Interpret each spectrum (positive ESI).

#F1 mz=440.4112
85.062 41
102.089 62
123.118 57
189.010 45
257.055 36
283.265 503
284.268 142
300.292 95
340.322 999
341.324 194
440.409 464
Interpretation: C27H54NO3+; most likely C27H53NO3 as [M+H]+. No structure assigned. Likely class: Fatty Acyls. Confidence 0.97. tR 435 s.
Peaks: m/z 440.409 C27H54NO3+ precursor; m/z 340.322 C21H42NO2+; m/z 300.292 C18H38NO2+; m/z 283.265 C18H35O2+; m/z 123.118 C9H15+
Ranked candidates for C27H53NO3 [M+H]+: CCCCCCCCCCCCCCCC(=O)OCCN1C(C)(C)CC(O)CC1(C)C (in silico) 21%; other 79%

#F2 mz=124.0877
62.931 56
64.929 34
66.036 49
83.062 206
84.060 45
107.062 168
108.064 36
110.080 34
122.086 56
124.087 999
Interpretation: Composition C6H10N3+; not identified further. Likely class: Diazines. Confidence 1.00. tR 728 s.
Peaks: m/z 124.087 C6H10N3+ precursor; m/z 107.062 C6H7N2+; m/z 83.062 C4H7N2+

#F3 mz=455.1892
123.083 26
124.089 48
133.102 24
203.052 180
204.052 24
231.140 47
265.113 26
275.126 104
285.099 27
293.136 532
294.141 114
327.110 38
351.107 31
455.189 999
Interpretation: C20H32NaO10+; most likely C20H32O10 as [M+Na]+. No structure assigned. Confidence 0.90. tR 224 s.
Peaks: m/z 455.189 C20H32NaO10+ precursor; m/z 351.107 C15H20NaO8+; m/z 327.110 C15H19O8+; m/z 293.136 C14H22NaO5+; m/z 285.099 C13H17O7+; m/z 275.126 C14H20NaO4+; m/z 231.140 C15H19O2+; m/z 133.102 C10H13+

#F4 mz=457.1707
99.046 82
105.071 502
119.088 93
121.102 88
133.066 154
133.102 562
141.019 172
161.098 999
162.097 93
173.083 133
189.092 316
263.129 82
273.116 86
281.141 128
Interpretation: Composition C21H29O11+; not identified further. Confidence 0.96. tR 222 s.
Peaks: m/z 281.141 C15H21O5+; m/z 263.129 C15H19O4+; m/z 189.092 C12H13O2+; m/z 173.083 C8H13O4+; m/z 161.098 C11H13O+; m/z 141.019 C6H5O4+; m/z 133.102 C10H13+; m/z 133.066 C9H9O+; m/z 121.102 C9H13+; m/z 105.071 C8H9+

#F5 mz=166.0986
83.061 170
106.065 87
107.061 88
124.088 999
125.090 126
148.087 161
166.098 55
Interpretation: C8H12N3O+; most likely C8H11N3O as [M+H]+. No structure assigned. Likely class: Organonitrogen compounds. Confidence 0.96. tR 651 s.
Peaks: m/z 166.098 C8H12N3O+ precursor; m/z 148.087 C8H10N3+; m/z 124.088 C6H10N3+; m/z 107.061 C6H7N2+; m/z 106.065 C7H8N+; m/z 83.061 C4H7N2+
Ranked candidates for C8H11N3O [M+H]+: N-(4,6-dimethylpyrimidin-2-yl)acetamide, CC(=O)Nc1nc(C)cc(C)n1 5%; N-(2,5-dimethylpyrimidin-4-yl)acetamide, CC(=O)Nc1nc(C)ncc1C (in silico) 5%; other 90%

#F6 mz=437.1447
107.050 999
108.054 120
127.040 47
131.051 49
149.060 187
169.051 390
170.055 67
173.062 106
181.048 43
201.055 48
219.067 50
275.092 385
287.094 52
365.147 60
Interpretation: Level 2: Phloridzin | C21H24O10 | [M+H]+ | O=C(CCc1ccc(O)cc1)c1c(O)cc(O)cc1OC1OC(CO)C(O)C(O)C1O The isomer Trilobatin (O=C(CCc1ccc(O)cc1)c1c(O)cc(OC2OC(CO)C(O)C(O)C2O)cc1O) fits about as well. (Flavonoids). tR 220 s.
Peaks: m/z 287.094 C16H15O5+; m/z 275.092 C15H15O5+; m/z 169.051 C8H9O4+; m/z 149.060 C9H9O2+; m/z 131.051 C9H7O+; m/z 127.040 C6H7O3+; m/z 107.050 C7H7O+

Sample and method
Organism or sample type: Malus domestica
Mass spectrometer: maXis
This injection: material: apple cider; strain: Fuji
Keywords: apple cider
